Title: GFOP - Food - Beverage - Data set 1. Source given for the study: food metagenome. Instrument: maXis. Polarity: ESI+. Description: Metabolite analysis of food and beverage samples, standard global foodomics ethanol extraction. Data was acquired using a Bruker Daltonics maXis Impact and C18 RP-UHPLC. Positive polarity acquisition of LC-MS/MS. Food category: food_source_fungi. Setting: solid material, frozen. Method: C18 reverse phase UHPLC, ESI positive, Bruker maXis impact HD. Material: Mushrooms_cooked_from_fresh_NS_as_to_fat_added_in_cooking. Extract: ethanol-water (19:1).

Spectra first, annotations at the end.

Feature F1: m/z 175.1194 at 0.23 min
strong (>30%): 70.066 [C4H8N+] 130.097 [C5H12N3O+ (loss of CH3NO)]
medium (5-30%): 71.069 116.072 158.092 [C6H12N3O2+ (loss of NH3)] 175.121 [C6H15N4O2+ precursor]
weak (<5%): 60.058 71.052 72.084 98.060 99.042 112.088 [C5H10N3+ (loss of CH5NO2)] 131.101
Feature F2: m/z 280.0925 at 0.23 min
strong (>30%): 221.020 [C5H11NaO6P+ (loss of C3H9N)]
medium (5-30%): 86.097 [C5H12N+] 104.107 [C5H14NO+ choline] 222.026 280.092 [C8H20NNaO6P+ precursor]
weak (<5%): 98.919 105.112 146.982 162.111
Feature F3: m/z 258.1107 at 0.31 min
strong (>30%): 104.107 [C5H14NO+] 124.039 [C6H6NO2+] 125.000 [C2H6O4P+] 184.074 [C5H15NO4P+ (loss of C3H6O2)]
medium (5-30%): 86.097 [C5H12N+] 98.984 [H4O4P+] 125.042 185.076 258.111 [C8H21NO6P+ precursor]
weak (<5%): 97.028 133.051 143.011 166.062 [C5H13NO3P+ (loss of C3H8O3)] 196.072
Feature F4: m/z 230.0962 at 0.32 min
strong (>30%): 127.032 [C5H7N2S+]
medium (5-30%): 100.022 [C4H6NS+] 128.035 142.086 [C7H12NO2+ (loss of C2H4N2S)] 143.028 [C5H7N2OS+ (loss of C4H9NO)] 186.106 [C8H16N3S+ (loss of CO2)]
weak (<5%): 84.081 94.052 115.034 129.015 129.027 183.152
Feature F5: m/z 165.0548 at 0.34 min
strong (>30%): 91.054 [C7H7+ (loss of C2H2O3)] 95.049 [C6H7O+ (loss of C3H2O2)] 105.045 119.050 [C8H7O+ (loss of CH2O2)] 123.045 [C7H7O2+ (loss of C2H2O)]
medium (5-30%): 77.038 [C6H5+ (loss of C3H4O3)] 96.053 103.054 [C8H7+ (loss of CH2O3)] 109.064 [C7H9O+ (loss of C2O2)] 120.057 124.048
weak (<5%): 94.042 106.049 147.046
Feature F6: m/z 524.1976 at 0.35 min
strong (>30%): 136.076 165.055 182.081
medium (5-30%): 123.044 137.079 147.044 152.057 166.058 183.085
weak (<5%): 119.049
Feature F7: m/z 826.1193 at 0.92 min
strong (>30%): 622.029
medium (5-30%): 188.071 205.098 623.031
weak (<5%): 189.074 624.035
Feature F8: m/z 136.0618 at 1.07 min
strong (>30%): 119.035 [C5H3N4+ (loss of NH3)] 136.062 [C5H6N5+ precursor]
medium (5-30%): 92.025 [C4H2N3+ (loss of CH4N2)] 94.042
weak (<5%): 120.037
Feature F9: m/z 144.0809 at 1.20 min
strong (>30%): 115.054 [C9H7+ (loss of CH3N)] 117.059 144.080 [C10H10N+ precursor]
medium (5-30%): 90.046 91.055 [C7H7+ (loss of C3H3N)] 116.059 118.063 127.054 [C10H7+ (loss of NH3)] 128.053 129.052 142.065
weak (<5%): 89.039 [C7H5+ (loss of C3H5N)] 105.045 126.047
Feature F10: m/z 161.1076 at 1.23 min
strong (>30%): 143.073 [C10H9N+•] 144.081 [C10H10N+ (loss of NH3)]
medium (5-30%): 115.054 [C9H7+ (loss of CH6N2)] 117.068 145.085 155.060
weak (<5%): 91.054 [C7H7+ (loss of C3H6N2)] 116.059 118.068 127.054 128.051 142.064
Feature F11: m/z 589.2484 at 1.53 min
strong (>30%): 120.081 [C8H10N+] 166.086 [C9H12NO2+] 295.129 [C14H19N2O5+]
medium (5-30%): 130.048 166.057 167.088 232.100 [C16H12N2+•] 278.101 296.130
weak (<5%): 351.084 558.010
Feature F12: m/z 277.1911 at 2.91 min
strong (>30%): 124.088 147.044 [C9H7O2+]
medium (5-30%): 92.051 108.047 110.061 [C6H8NO+] 114.125 119.047 122.073 148.050 156.012 204.044 213.114 277.191 [C16H25N2O2+ precursor]
Feature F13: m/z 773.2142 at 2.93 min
strong (>30%): 287.055 [C15H11O6+]
medium (5-30%): 288.059 449.109 [C21H21O11+] 450.110
weak (<5%): 127.038 289.061
Feature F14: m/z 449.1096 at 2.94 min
strong (>30%): 287.056 [C15H11O6+]
medium (5-30%): 219.018 237.026 288.061 381.075
Feature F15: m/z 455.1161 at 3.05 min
strong (>30%): 455.117 [C18H24NaO12+ precursor]
medium (5-30%): 149.021 [C6H6NaO3+] 329.083 330.091 353.091 393.115 [C17H22NaO9+ (loss of CH2O3)] 395.099 [C18H19O10+ (loss of H5NaO2)]
weak (<5%): 127.041 267.086 [C13H15O6+]
Feature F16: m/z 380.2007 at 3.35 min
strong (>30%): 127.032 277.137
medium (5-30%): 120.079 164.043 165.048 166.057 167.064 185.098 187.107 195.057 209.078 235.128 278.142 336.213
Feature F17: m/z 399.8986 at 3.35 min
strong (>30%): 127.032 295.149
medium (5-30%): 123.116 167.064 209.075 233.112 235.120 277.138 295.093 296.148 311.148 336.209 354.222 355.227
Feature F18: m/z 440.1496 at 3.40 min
strong (>30%): 133.065 [C9H9O+]
medium (5-30%): 105.070 130.050 [C5H8NO3+] 134.068 144.011 [C5H6NO2S+] 162.022 [C5H8NO3S+] 179.048 [C5H11N2O3S+] 233.061 308.090 [C15H16O7+•]
weak (<5%): 76.022 [C2H6NS+] 116.017 [C4H6NOS+] 142.033 [C6H8NOS+] 245.061 291.064
Feature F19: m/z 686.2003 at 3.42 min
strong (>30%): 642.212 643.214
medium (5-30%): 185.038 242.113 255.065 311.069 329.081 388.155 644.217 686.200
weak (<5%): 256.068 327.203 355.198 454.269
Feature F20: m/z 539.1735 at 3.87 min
strong (>30%): 271.060 [C15H11O5+] 359.110 [C17H20NaO7+] 377.120 [C17H22NaO8+] 539.174 [C23H32NaO13+ precursor]
medium (5-30%): 133.065 [C9H9O+] 201.035 203.052 [C6H12NaO6+] 274.128 360.117 378.124
weak (<5%): 185.043 271.013 363.093 379.129

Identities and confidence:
F1 (175.1194): [M+H]+ of Arginine (C6H14N4O2); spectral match. N=C(N)NCCCC(N)C(=O)O. Compound class: Organic acids and derivatives / Carboxylic acids and derivatives.
F2 (280.0925): Glycero-3-phosphocholine, C[N+](C)(C)CCOP(=O)([O-])OCC(O)CO; C8H20NO6P, [M+Na]+. No standard was run. Likely class: Glycerophospholipids.
Structure candidates for C8H20NO6P [M+Na]+, most likely first: Glycero-3-phosphocholine, C[N+](C)(C)CCOP(=O)([O-])OCC(O)CO 97%; something else 3%
F3 (258.1107): Composition C8H21NO6P+; not identified further. Likely class: Glycerophospholipids.
F4 (230.0962): Composition C9H16N3O2S+; not identified further. Likely class: Carboxylic acids and derivatives.
F5 (165.0548): Composition C9H9O3+; not identified further.
F6 (524.1976): No confident match or formula.
F7 (826.1193): Unknown.
F8 (136.0618): Composition C5H6N5+; not identified further. Likely class: Imidazopyrimidines.
F9 (144.0809): Composition C10H10N+; not identified further. Likely class: Indoles and derivatives. May be an in-source fragment of F10.
F10 (161.1076): Composition C10H13N2+; not identified further. Likely class: Indoles and derivatives.
F11 (589.2484): Composition C28H37N4O10+; not identified further. Likely class: Carboxylic acids and derivatives.
F12 (277.1911): Ion C16H25N2O2+, likely [M+H]+ of C16H24N2O2; structure open. Likely class: Cinnamic acids and derivatives.
Structure candidates for C16H24N2O2 [M+H]+, most likely first: NCCCCCCCNC(=O)C=Cc1ccc(O)cc1 (in silico) 17%; something else 83%
F13 (773.2142): Composition C33H41O21+; not identified further. Likely class: Flavonoids.
F14 (449.1096): Composition C21H21O11+; not identified further.
F15 (455.1161): [M+Na]+ of Licoagroside B (C18H24O12); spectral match. Cc1occc(=O)c1OC1OC(COC(=O)CC(C)(O)CC(=O)O)C(O)C(O)C1O Stereochemistry is not determined. Compound class: Lipids and lipid-like molecules / Saccharolipids.
F16 (380.2007): No confident match or formula.
F17 (399.8986): Not annotated.
F18 (440.1496): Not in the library, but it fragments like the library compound (COc1cc(CNC(CCC(=O)NC(CS)C(=O)NCC(=O)O)C(=O)O)cc(OC)c1O) offset by -34.0055 = -H2O2. Ion C19H26N3O7S+, neutral C19H25N3O7S. Suggests H2O2 fewer. The link is tentative.
F19 (686.2003): Unassigned.
F20 (539.1735): Ion C23H32NaO13+, likely [M+Na]+ of C23H32O13; structure open.
Structure candidates for C23H32O13 [M+Na]+, most likely first: COc1cc(C=CC(=O)CC2C(O)C(CO)OC2(CO)OC2OC(CO)C(O)C(O)C2O)ccc1O 14%; something else 86%
